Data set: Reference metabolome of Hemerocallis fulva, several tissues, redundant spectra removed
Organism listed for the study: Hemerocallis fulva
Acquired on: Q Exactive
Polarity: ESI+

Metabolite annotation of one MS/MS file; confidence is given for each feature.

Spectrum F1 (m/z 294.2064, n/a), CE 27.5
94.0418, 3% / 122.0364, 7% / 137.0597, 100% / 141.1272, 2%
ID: Composition C17H28NO3+; not identified further. Likely class: Phenols.
Annotated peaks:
137.0597 C8H9O2+ loss of C9H19NO

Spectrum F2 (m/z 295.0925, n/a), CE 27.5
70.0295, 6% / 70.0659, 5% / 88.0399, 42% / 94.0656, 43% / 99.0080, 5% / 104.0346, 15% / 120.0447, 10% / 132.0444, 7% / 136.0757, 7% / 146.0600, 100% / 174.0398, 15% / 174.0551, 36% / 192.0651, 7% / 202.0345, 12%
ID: C13H15N2O6+; most likely C13H14N2O6 as [M+H]+. No structure assigned.
Annotated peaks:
202.0345 C7H8NO6+ loss of C6H7N
192.0651 C10H10NO3+ loss of C3H5NO3
174.0551 C10H8NO2+ loss of C3H7NO4
174.0398 C6H8NO5+ loss of C7H7NO
146.0600 C9H8NO+ loss of C4H7NO5
136.0757 C8H10NO+ loss of C5H5NO5
132.0444 C8H6NO+ loss of C5H9NO5
120.0447 C7H6NO+ loss of C6H9NO5
104.0346 C3H6NO3+ loss of C10H9NO3
99.0080 C4H3O3+ loss of C9H12N2O3
94.0656 C6H8N+
88.0399 C3H6NO2+
70.0659 C4H8N+
70.0295 C3H4NO+
Candidates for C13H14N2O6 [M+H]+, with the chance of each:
Nc1ccccc1C(=O)CC(NC(=O)CC(=O)O)C(=O)O (in silico) (16%)
CC(=O)C(=O)OOC(=O)C(N)CC(=O)c1ccccc1N (10%)
none of these (74%)

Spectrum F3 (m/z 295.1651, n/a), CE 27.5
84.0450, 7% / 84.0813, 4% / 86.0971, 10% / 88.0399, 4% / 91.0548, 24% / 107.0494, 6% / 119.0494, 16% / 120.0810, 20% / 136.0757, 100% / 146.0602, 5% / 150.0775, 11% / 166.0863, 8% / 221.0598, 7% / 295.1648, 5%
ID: Level 3: C15H22N2O4 | [M+H]+ | H-Tyr-Leu-OH or isomer | CC(C)CC(NC(=O)C(N)Cc1ccc(O)cc1)C(=O)O. Class: Carboxylic acids and derivatives.
Annotated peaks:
295.1648 precursor
166.0863 C9H12NO2+ loss of C6H11NO2
136.0757 C8H10NO+ loss of C7H13NO3
120.0810 C8H10N+ loss of C7H13NO4
119.0494 C8H7O+ loss of C7H16N2O3
91.0548 C7H7+
86.0971 C5H12N+
84.0813 C5H10N+
84.0450 C4H6NO+

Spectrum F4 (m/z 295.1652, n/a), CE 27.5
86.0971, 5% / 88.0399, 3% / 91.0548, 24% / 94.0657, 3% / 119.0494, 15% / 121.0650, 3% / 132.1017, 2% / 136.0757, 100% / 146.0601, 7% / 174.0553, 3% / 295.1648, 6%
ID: [M+H]+ of C15H22N2O4: H-Tyr-Leu-OH, CC(C)CC(NC(=O)C(N)Cc1ccc(O)cc1)C(=O)O, or an isomer much like it. Likely class: Carboxylic acids and derivatives.
Annotated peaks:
295.1648 precursor
146.0601 C9H8NO+ loss of C6H15NO3
136.0757 C8H10NO+ loss of C7H13NO3
119.0494 C8H7O+ loss of C7H16N2O3
91.0548 C7H7+
86.0971 C5H12N+
Candidates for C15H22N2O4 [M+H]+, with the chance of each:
H-Tyr-Leu-OH, CC(C)CC(NC(=O)C(N)Cc1ccc(O)cc1)C(=O)O (40%)
H-Tyr-Ile-OH, CCC(C)C(NC(=O)C(N)Cc1ccc(O)cc1)C(=O)O (9%)
none of these (51%)

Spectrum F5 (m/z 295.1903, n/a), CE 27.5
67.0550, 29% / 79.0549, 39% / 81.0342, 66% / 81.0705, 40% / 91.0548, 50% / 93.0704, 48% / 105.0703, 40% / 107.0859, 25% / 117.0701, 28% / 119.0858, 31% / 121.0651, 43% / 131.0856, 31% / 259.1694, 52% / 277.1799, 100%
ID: Composition C17H27O4+; not identified further.
Annotated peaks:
277.1799 C17H25O3+ loss of H2O
259.1694 C17H23O2+ loss of 2 H2O
131.0856 C10H11+ loss of C7H16O4
121.0651 C8H9O+ loss of C9H18O3
119.0858 C9H11+ loss of C8H16O4
117.0701 C9H9+ loss of C8H18O4
107.0859 C8H11+ loss of C9H16O4
105.0703 C8H9+ loss of C9H18O4
93.0704 C7H9+
91.0548 C7H7+
81.0705 C6H9+
81.0342 C5H5O+
79.0549 C6H7+
67.0550 C5H7+

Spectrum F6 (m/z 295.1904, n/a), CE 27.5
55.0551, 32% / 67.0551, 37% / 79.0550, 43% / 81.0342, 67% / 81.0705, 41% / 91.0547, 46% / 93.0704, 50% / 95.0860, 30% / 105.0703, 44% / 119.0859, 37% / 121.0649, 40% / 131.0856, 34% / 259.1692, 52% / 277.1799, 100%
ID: Composition C17H27O4+; not identified further.
Annotated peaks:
277.1799 C17H25O3+ loss of H2O
259.1692 C17H23O2+ loss of 2 H2O
131.0856 C10H11+ loss of C7H16O4
121.0649 C8H9O+ loss of C9H18O3
119.0859 C9H11+ loss of C8H16O4
105.0703 C8H9+ loss of C9H18O4
95.0860 C7H11+
93.0704 C7H9+
91.0547 C7H7+
81.0705 C6H9+
81.0342 C5H5O+
79.0550 C6H7+
67.0551 C5H7+
55.0551 C4H7+

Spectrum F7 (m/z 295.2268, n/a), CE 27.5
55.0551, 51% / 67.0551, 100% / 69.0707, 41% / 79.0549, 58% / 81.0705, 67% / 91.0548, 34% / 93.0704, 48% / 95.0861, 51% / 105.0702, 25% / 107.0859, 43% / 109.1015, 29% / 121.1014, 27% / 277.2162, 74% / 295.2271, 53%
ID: Composition C18H31O3+; not identified further.
Annotated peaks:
295.2271 precursor
277.2162 C18H29O2+ loss of H2O
121.1014 C9H13+ loss of C9H18O3
109.1015 C8H13+ loss of C10H18O3
107.0859 C8H11+ loss of C10H20O3
105.0702 C8H9+ loss of C10H22O3
95.0861 C7H11+
93.0704 C7H9+
91.0548 C7H7+
81.0705 C6H9+
79.0549 C6H7+
69.0707 C5H9+
67.0551 C5H7+
55.0551 C4H7+

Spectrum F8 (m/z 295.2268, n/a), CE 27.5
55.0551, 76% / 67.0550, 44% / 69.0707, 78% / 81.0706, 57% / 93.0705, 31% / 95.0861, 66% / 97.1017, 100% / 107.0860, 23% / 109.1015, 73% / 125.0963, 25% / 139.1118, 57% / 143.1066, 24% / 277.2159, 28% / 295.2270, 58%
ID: Composition C18H31O3+; not identified further.
Annotated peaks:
295.2270 precursor
277.2159 C18H29O2+ loss of H2O
143.1066 C8H15O2+ loss of C10H16O
139.1118 C9H15O+ loss of C9H16O2
125.0963 C8H13O+ loss of C10H18O2
109.1015 C8H13+ loss of C10H18O3
107.0860 C8H11+ loss of C10H20O3
97.1017 C7H13+ loss of C11H18O3
95.0861 C7H11+
93.0705 C7H9+
81.0706 C6H9+
69.0707 C5H9+
67.0550 C5H7+
55.0551 C4H7+

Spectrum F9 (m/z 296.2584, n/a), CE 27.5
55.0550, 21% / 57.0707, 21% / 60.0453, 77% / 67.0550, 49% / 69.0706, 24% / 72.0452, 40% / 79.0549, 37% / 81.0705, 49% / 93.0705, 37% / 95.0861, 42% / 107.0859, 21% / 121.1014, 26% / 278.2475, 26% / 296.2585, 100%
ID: Composition C18H34NO2+; not identified further.
Annotated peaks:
296.2585 precursor
278.2475 C18H32NO+ loss of H2O
121.1014 C9H13+ loss of C9H21NO2
107.0859 C8H11+ loss of C10H23NO2
95.0861 C7H11+
93.0705 C7H9+
81.0705 C6H9+
79.0549 C6H7+
72.0452 C3H6NO+
69.0706 C5H9+
67.0550 C5H7+
60.0453 C2H6NO+
57.0707 C4H9+
55.0550 C4H7+

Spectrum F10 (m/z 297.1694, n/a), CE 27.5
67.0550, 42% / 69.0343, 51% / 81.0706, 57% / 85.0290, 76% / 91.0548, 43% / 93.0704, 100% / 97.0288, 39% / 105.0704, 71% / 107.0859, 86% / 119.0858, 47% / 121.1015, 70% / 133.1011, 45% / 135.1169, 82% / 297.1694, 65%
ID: Composition C16H25O5+; not identified further.
Annotated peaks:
297.1694 precursor
135.1169 C10H15+ loss of C6H10O5
133.1011 C10H13+ loss of C6H12O5
121.1015 C9H13+ loss of C7H12O5
119.0858 C9H11+ loss of C7H14O5
107.0859 C8H11+ loss of C8H14O5
105.0704 C8H9+ loss of C8H16O5
97.0288 C5H5O2+
93.0704 C7H9+
91.0548 C7H7+
85.0290 C4H5O2+
81.0706 C6H9+
69.0343 C4H5O+
67.0550 C5H7+

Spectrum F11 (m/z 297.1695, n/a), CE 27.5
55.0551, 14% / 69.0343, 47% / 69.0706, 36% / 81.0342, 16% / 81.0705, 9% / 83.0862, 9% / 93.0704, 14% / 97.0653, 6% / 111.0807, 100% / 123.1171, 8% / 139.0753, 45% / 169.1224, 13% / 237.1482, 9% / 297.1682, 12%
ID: Composition C16H25O5+; not identified further.
Annotated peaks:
297.1682 precursor
237.1482 C14H21O3+ loss of C2H4O2
169.1224 C10H17O2+ loss of C6H8O3
139.0753 C8H11O2+ loss of C8H14O3
123.1171 C9H15+ loss of C7H10O5
111.0807 C7H11O+ loss of C9H14O4
97.0653 C6H9O+
93.0704 C7H9+
83.0862 C6H11+
81.0705 C6H9+
81.0342 C5H5O+
69.0706 C5H9+
69.0343 C4H5O+
55.0551 C4H7+

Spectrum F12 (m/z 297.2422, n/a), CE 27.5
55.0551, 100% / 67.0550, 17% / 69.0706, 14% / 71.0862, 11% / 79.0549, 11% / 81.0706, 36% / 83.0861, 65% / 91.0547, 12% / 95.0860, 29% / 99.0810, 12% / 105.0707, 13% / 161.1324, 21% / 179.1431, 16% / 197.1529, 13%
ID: Composition C18H33O3+; not identified further.
Annotated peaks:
197.1529 C12H21O2+ loss of C6H12O
179.1431 C12H19O+ loss of C6H14O2
161.1324 C12H17+ loss of C6H16O3
105.0707 C8H9+ loss of C10H24O3
99.0810 C6H11O+ loss of C12H22O2
95.0860 C7H11+
91.0547 C7H7+
83.0861 C6H11+
81.0706 C6H9+
79.0549 C6H7+
71.0862 C5H11+
69.0706 C5H9+
67.0550 C5H7+
55.0551 C4H7+

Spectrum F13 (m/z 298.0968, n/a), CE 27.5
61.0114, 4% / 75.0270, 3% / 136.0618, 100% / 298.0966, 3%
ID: [M+H]+ of 5'-methylthioadenosine (C11H15N5O3S); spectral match. CSCC1OC(n2cnc3c(N)ncnc32)C(O)C1O Stereochemistry is not determined.
Annotated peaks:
298.0966 precursor
136.0618 C5H6N5+ protonated adenine
75.0270 C3H7S+
61.0114 C2H5S+

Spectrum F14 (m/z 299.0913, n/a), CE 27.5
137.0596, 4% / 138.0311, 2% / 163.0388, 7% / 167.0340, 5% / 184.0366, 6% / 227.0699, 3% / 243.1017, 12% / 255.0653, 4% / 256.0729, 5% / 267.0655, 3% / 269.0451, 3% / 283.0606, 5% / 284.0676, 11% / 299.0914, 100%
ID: [M+H]+ of C17H14O5. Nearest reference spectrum 5-Hydroxy-4',7-dimethoxyisoflavone, COc1ccc(-c2coc3cc(OC)cc(O)c3c2=O)cc1; the fit is partial, so an isomer is as likely. Ambiguous: Afrormosin (COc1ccc(-c2coc3cc(O)c(OC)cc3c2=O)cc1) fits too.
Annotated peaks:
299.0914 precursor
284.0676 C16H12O5+•
283.0606 C16H11O5+ loss of CH4
267.0655 C16H11O4+ loss of CH4O
256.0729 C15H12O4+•
255.0653 C15H11O4+ loss of C2H4O
243.1017 C15H15O3+ loss of C2O2
227.0699 C14H11O3+ loss of C3H4O2
184.0366 C8H8O5+•
167.0340 C8H7O4+ loss of C9H8O
163.0388 C9H7O3+ loss of C8H8O2
138.0311 C7H6O3+•
137.0596 C8H9O2+ loss of C9H6O3

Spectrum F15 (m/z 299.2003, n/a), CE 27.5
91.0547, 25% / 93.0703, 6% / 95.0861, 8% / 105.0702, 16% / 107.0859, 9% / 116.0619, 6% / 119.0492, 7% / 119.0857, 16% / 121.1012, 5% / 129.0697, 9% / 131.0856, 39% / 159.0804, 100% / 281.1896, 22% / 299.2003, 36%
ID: Composition C20H27O2+; not identified further.
Annotated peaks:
299.2003 precursor
281.1896 C20H25O+ loss of H2O
159.0804 C11H11O+ loss of C9H16O
131.0856 C10H11+ loss of C10H16O2
129.0697 C10H9+ loss of C10H18O2
121.1012 C9H13+ loss of C11H14O2
119.0857 C9H11+ loss of C11H16O2
119.0492 C8H7O+ loss of C12H20O
107.0859 C8H11+ loss of C12H16O2
105.0702 C8H9+ loss of C12H18O2
95.0861 C7H11+
93.0703 C7H9+
91.0547 C7H7+

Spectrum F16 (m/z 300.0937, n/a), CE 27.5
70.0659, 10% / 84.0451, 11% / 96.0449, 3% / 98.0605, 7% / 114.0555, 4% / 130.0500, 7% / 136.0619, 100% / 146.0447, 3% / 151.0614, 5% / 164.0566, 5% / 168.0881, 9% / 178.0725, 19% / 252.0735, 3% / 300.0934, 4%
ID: C10H14N5O6+; most likely C10H13N5O6 as [M+H]+. No structure assigned.
Annotated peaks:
300.0934 precursor
178.0725 C7H8N5O+ loss of C3H6O5
168.0881 C6H10N5O+ loss of C4H4O5
164.0566 C6H6N5O+ loss of C4H8O5
151.0614 C6H7N4O+ loss of C4H7NO5
136.0619 C5H6N5+ loss of C5H8O6
130.0500 C5H8NO3+ loss of C5H6N4O3
114.0555 C5H8NO2+ loss of C5H6N4O4
98.0605 C5H8NO+
84.0451 C4H6NO+
70.0659 C4H8N+

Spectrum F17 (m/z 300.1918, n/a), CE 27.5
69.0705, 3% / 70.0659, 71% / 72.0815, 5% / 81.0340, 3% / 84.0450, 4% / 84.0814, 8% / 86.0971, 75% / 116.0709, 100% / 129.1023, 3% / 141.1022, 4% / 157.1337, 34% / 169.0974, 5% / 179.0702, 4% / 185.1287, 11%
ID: C14H26N3O4+; most likely C14H25N3O4 as [M+H]+. No structure assigned. Likely class: Carboxylic acids and derivatives.
Annotated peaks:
185.1287 C9H17N2O2+ loss of C5H9NO2
169.0974 C8H13N2O2+ loss of C6H13NO2
157.1337 C8H17N2O+ loss of C6H9NO3
141.1022 C7H13N2O+ loss of C7H13NO3
116.0709 C5H10NO2+ loss of C9H16N2O2
86.0971 C5H12N+
84.0814 C5H10N+
72.0815 C4H10N+
70.0659 C4H8N+
Candidates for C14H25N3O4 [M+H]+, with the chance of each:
Ala-Ile-Pro, CCC(C)C(NC(=O)C(C)N)C(=O)N1CCCC1C(=O)O (50%)
Ala-Leu-Pro, CC(C)CC(NC(=O)C(C)N)C(=O)N1CCCC1C(=O)O (4%)
Leu-Ala-Pro, CC(C)CC(N)C(=O)NC(C)C(=O)N1CCCC1C(=O)O (3%)
none of these (43%)

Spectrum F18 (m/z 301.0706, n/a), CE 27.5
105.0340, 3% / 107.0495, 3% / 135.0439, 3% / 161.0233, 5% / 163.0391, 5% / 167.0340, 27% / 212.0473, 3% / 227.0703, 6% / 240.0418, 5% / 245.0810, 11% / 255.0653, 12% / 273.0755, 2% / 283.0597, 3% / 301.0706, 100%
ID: Composition C16H13O6+; not identified further.
Annotated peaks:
301.0706 precursor
283.0597 C16H11O5+ loss of H2O
273.0755 C15H13O5+ loss of CO
255.0653 C15H11O4+ loss of CH2O2
245.0810 C14H13O4+ loss of C2O2
240.0418 C14H8O4+•
227.0703 C14H11O3+ loss of C2H2O3
167.0340 C8H7O4+ loss of C8H6O2
163.0391 C9H7O3+ loss of C7H6O3
161.0233 C9H5O3+ loss of C7H8O3
135.0439 C8H7O2+ loss of C8H6O4
107.0495 C7H7O+ loss of C9H6O5
105.0340 C7H5O+ loss of C9H8O5

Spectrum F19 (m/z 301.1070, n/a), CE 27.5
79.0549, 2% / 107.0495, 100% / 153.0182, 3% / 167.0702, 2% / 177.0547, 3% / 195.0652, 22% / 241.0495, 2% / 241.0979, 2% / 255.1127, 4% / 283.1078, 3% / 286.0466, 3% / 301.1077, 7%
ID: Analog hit: 1-(2,6-dimethoxyphenyl)-3-(4-hydroxyphenyl)propan-1-one | COc1cccc(OC)c1C(=O)CCc1ccc(O)cc1 | [M+H]+ | delta +13.9793 | +O -H2. Formula C17H16O5, [M+H]+. Most simply CH2 oxidized to a carbonyl, position undetermined. The scaffold is a hypothesis.
Annotated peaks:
301.1077 precursor
195.0652 C10H11O4+ loss of C7H6O
177.0547 C10H9O3+ loss of C7H8O2
167.0702 C9H11O3+ loss of C8H6O2
107.0495 C7H7O+ loss of C10H10O4
79.0549 C6H7+

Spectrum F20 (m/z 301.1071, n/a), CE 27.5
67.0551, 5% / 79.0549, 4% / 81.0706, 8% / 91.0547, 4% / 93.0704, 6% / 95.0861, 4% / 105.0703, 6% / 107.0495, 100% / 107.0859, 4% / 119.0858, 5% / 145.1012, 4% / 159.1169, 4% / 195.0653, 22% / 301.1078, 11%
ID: Composition C17H17O5+; not identified further.
Annotated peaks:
301.1078 precursor
195.0653 C10H11O4+ loss of C7H6O
145.1012 C11H13+ loss of C6H4O5
119.0858 C9H11+ loss of C8H6O5
107.0859 C8H11+ loss of C9H6O5
107.0495 C7H7O+ loss of C10H10O4
105.0703 C8H9+ loss of C9H8O5
95.0861 C7H11+
93.0704 C7H9+
91.0547 C7H7+
81.0706 C6H9+
67.0551 C5H7+

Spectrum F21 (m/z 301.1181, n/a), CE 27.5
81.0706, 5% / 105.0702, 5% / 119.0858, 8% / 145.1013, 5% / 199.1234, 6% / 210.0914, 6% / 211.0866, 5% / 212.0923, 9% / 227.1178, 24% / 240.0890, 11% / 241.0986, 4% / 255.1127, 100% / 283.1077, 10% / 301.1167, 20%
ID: C16H17N2O4+; most likely C16H16N2O4 as [M+H]+. No structure assigned.
Annotated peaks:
301.1167 precursor
283.1077 C16H15N2O3+ loss of H2O
255.1127 C15H15N2O2+ loss of CH2O2
240.0890 C14H12N2O2+•
227.1178 C14H15N2O+ loss of C2H2O3
212.0923 C10H14NO4+ loss of C6H3N
211.0866 C13H11N2O+ loss of C3H6O3
210.0914 C14H12NO+ loss of C2H5NO3
199.1234 C13H15N2+ loss of C3H2O4
145.1013 C11H13+ loss of C5H4N2O4
119.0858 C9H11+ loss of C7H6N2O4
105.0702 C8H9+ loss of C8H8N2O4
81.0706 C6H9+

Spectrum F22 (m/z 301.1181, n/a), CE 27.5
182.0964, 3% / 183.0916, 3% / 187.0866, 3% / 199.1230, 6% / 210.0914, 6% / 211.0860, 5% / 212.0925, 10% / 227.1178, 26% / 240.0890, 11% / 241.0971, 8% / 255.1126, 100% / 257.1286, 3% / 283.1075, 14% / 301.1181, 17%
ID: C16H17N2O4+; most likely C16H16N2O4 as [M+H]+. No structure assigned.
Annotated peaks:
301.1181 precursor
283.1075 C16H15N2O3+ loss of H2O
255.1126 C15H15N2O2+ loss of CH2O2
241.0971 C14H13N2O2+ loss of C2H4O2
240.0890 C14H12N2O2+•
227.1178 C14H15N2O+ loss of C2H2O3
212.0925 C10H14NO4+ loss of C6H3N
211.0860 C13H11N2O+ loss of C3H6O3
210.0914 C14H12NO+ loss of C2H5NO3
199.1230 C13H15N2+ loss of C3H2O4

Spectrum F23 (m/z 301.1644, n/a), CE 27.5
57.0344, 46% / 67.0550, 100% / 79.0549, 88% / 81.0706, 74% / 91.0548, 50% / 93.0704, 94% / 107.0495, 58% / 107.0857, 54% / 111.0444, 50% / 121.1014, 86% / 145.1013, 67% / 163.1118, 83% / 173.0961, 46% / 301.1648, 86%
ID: Composition C15H25O6+; not identified further.
Annotated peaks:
301.1648 precursor
173.0961 C12H13O+ loss of C3H12O5
163.1118 C11H15O+ loss of C4H10O5
145.1013 C11H13+ loss of C4H12O6
121.1014 C9H13+ loss of C6H12O6
111.0444 C6H7O2+ loss of C9H18O4
107.0857 C8H11+ loss of C7H14O6
107.0495 C7H7O+ loss of C8H18O5
93.0704 C7H9+
91.0548 C7H7+
81.0706 C6H9+
79.0549 C6H7+
67.0550 C5H7+
57.0344 C3H5O+

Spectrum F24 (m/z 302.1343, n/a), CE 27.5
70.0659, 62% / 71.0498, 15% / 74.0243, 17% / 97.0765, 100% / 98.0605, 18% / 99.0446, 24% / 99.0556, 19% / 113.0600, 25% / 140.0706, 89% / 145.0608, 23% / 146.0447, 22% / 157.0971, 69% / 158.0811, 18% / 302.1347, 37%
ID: C12H20N3O6+; most likely C12H19N3O6 as [M+H]+. No structure assigned.
Annotated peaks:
302.1347 precursor
158.0811 C7H12NO3+ loss of C5H8N2O3
157.0971 C7H13N2O2+ loss of C5H7NO4
146.0447 C5H8NO4+ loss of C7H12N2O2
145.0608 C5H9N2O3+ loss of C7H11NO3
140.0706 C7H10NO2+ loss of C5H10N2O4
113.0600 C6H9O2+ loss of C6H11N3O4
99.0556 C4H7N2O+
99.0446 C5H7O2+
98.0605 C5H8NO+
97.0765 C5H9N2+
74.0243 C2H4NO2+
71.0498 C4H7O+
70.0659 C4H8N+

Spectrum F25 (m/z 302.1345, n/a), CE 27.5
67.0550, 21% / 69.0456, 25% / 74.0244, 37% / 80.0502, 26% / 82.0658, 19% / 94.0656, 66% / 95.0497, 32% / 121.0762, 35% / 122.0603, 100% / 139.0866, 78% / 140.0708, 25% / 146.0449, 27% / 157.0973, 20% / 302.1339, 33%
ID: Tentative composition C12H20N3O6+.
Annotated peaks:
302.1339 precursor
157.0973 C7H13N2O2+ loss of C5H7NO4
146.0449 C5H8NO4+ loss of C7H12N2O2
140.0708 C7H10NO2+ loss of C5H10N2O4
139.0866 C7H11N2O+ loss of C5H9NO5
122.0603 C7H8NO+ loss of C5H12N2O5
121.0762 C7H9N2+ loss of C5H11NO6
95.0497 C6H7O+
94.0656 C6H8N+
82.0658 C5H8N+
80.0502 C5H6N+
74.0244 C2H4NO2+
69.0456 C3H5N2+
67.0550 C5H7+

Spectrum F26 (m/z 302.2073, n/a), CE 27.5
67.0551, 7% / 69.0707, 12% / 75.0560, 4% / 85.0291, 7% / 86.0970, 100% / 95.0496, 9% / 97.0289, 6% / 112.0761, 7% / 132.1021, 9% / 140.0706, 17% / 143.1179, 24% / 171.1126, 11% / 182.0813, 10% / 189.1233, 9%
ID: C14H28N3O4+; most likely C14H27N3O4 as [M+H]+. No structure assigned.
Annotated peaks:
189.1233 C8H17N2O3+ loss of C6H11NO
171.1126 C8H15N2O2+ loss of C6H13NO2
143.1179 C7H15N2O+ loss of C7H13NO3
140.0706 C7H10NO2+ loss of C7H18N2O2
132.1021 C6H14NO2+ loss of C8H14N2O2
112.0761 C6H10NO+ loss of C8H18N2O3
97.0289 C5H5O2+
95.0496 C6H7O+
86.0970 C5H12N+
85.0291 C4H5O2+
69.0707 C5H9+
67.0551 C5H7+

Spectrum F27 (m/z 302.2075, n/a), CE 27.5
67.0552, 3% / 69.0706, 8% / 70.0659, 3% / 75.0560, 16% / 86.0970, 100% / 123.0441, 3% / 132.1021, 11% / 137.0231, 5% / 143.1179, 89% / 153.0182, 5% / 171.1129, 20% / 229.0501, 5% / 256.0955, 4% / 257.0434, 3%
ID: C14H28N3O4+; most likely C14H27N3O4 as [M+H]+. No structure assigned.
Annotated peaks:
171.1129 C8H15N2O2+ loss of C6H13NO2
153.0182 C7H5O4+ loss of C7H23N3
143.1179 C7H15N2O+ loss of C7H13NO3
137.0231 C7H5O3+ loss of C7H23N3O
132.1021 C6H14NO2+ loss of C8H14N2O2
86.0970 C5H12N+
75.0560 C2H7N2O+
69.0706 C5H9+
Candidates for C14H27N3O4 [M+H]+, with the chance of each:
Gly-Ile-Ile, CCC(C)C(NC(=O)C(NC(=O)CN)C(C)CC)C(=O)O (17%)
Gly-Leu-Ile, CCC(C)C(NC(=O)C(CC(C)C)NC(=O)CN)C(=O)O (5%)
Gly-Ile-Leu, CCC(C)C(NC(=O)CN)C(=O)NC(CC(C)C)C(=O)O (4%)
none of these (74%)

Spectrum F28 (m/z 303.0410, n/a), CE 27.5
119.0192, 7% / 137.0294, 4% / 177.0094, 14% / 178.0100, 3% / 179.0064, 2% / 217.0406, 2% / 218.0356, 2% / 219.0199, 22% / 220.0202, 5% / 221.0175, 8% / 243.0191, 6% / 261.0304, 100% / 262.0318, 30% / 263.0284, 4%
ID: Not annotated.

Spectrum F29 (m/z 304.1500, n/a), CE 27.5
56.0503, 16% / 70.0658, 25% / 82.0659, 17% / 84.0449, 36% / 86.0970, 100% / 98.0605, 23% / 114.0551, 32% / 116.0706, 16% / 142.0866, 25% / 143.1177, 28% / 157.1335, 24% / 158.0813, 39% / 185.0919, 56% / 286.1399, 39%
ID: C12H22N3O6+; most likely C12H21N3O6 as [M+H]+. No structure assigned.
Annotated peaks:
286.1399 C12H20N3O5+ loss of H2O
185.0919 C8H13N2O3+ loss of C4H9NO3
158.0813 C7H12NO3+ loss of C5H10N2O3
157.1335 C8H17N2O+ loss of C4H5NO5
143.1177 C7H15N2O+ loss of C5H7NO5
142.0866 C7H12NO2+ loss of C5H10N2O4
116.0706 C5H10NO2+ loss of C7H12N2O4
114.0551 C5H8NO2+ loss of C7H14N2O4
98.0605 C5H8NO+
86.0970 C5H12N+
84.0449 C4H6NO+
82.0659 C5H8N+
70.0658 C4H8N+
56.0503 C3H6N+

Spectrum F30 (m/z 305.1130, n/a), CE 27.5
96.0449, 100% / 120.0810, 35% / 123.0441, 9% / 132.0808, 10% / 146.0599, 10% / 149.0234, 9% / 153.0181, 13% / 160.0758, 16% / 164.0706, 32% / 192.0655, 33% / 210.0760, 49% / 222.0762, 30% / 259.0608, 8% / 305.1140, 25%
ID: C15H17N2O5+; most likely C15H16N2O5 as [M+H]+. No structure assigned. Likely class: Carboxylic acids and derivatives.
Annotated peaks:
305.1140 precursor
259.0608 C14H11O5+ loss of CH6N2
222.0762 C11H12NO4+ loss of C4H5NO
210.0760 C10H12NO4+ loss of C5H5NO
192.0655 C10H10NO3+ loss of C5H7NO2
164.0706 C9H10NO2+ loss of C6H7NO3
160.0758 C10H10NO+ loss of C5H7NO4
153.0181 C7H5O4+ loss of C8H12N2O
149.0234 C8H5O3+ loss of C7H12N2O2
146.0599 C9H8NO+ loss of C6H9NO4
132.0808 C9H10N+ loss of C6H7NO5
123.0441 C7H7O2+ loss of C8H10N2O3
120.0810 C8H10N+ loss of C7H7NO5
96.0449 C5H6NO+

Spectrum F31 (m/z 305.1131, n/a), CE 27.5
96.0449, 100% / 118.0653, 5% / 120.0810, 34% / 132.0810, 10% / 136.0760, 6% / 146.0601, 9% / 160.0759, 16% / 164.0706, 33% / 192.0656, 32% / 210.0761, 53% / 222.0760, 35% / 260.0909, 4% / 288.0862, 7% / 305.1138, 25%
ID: C15H17N2O5+; most likely C15H16N2O5 as [M+H]+. No structure assigned. Likely class: Carboxylic acids and derivatives.
Annotated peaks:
305.1138 precursor
288.0862 C15H14NO5+ loss of NH3
222.0760 C11H12NO4+ loss of C4H5NO
210.0761 C10H12NO4+ loss of C5H5NO
192.0656 C10H10NO3+ loss of C5H7NO2
164.0706 C9H10NO2+ loss of C6H7NO3
160.0759 C10H10NO+ loss of C5H7NO4
146.0601 C9H8NO+ loss of C6H9NO4
136.0760 C8H10NO+ loss of C7H7NO4
132.0810 C9H10N+ loss of C6H7NO5
120.0810 C8H10N+ loss of C7H7NO5
118.0653 C8H8N+ loss of C7H9NO5
96.0449 C5H6NO+

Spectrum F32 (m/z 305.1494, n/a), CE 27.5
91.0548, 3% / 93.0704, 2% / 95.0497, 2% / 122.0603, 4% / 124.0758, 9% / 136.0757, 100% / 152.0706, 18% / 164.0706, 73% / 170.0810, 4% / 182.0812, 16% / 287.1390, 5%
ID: Composition C16H21N2O4+; not identified further. Likely class: Pyridines and derivatives.
Annotated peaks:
287.1390 C16H19N2O3+ loss of H2O
182.0812 C9H12NO3+ loss of C7H9NO
164.0706 C9H10NO2+ loss of C7H11NO2
152.0706 C8H10NO2+ loss of C8H11NO2
136.0757 C8H10NO+ loss of C8H11NO3
124.0758 C7H10NO+ loss of C9H11NO3

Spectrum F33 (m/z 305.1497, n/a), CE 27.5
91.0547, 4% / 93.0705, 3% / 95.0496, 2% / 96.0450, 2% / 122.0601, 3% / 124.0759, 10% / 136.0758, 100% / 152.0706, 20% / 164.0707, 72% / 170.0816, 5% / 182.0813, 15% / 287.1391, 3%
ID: Composition C16H21N2O4+; not identified further. Likely class: Pyridines and derivatives.
Annotated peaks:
182.0813 C9H12NO3+ loss of C7H9NO
170.0816 C8H12NO3+ loss of C8H9NO
164.0707 C9H10NO2+ loss of C7H11NO2
152.0706 C8H10NO2+ loss of C8H11NO2
136.0758 C8H10NO+ loss of C8H11NO3
124.0759 C7H10NO+ loss of C9H11NO3
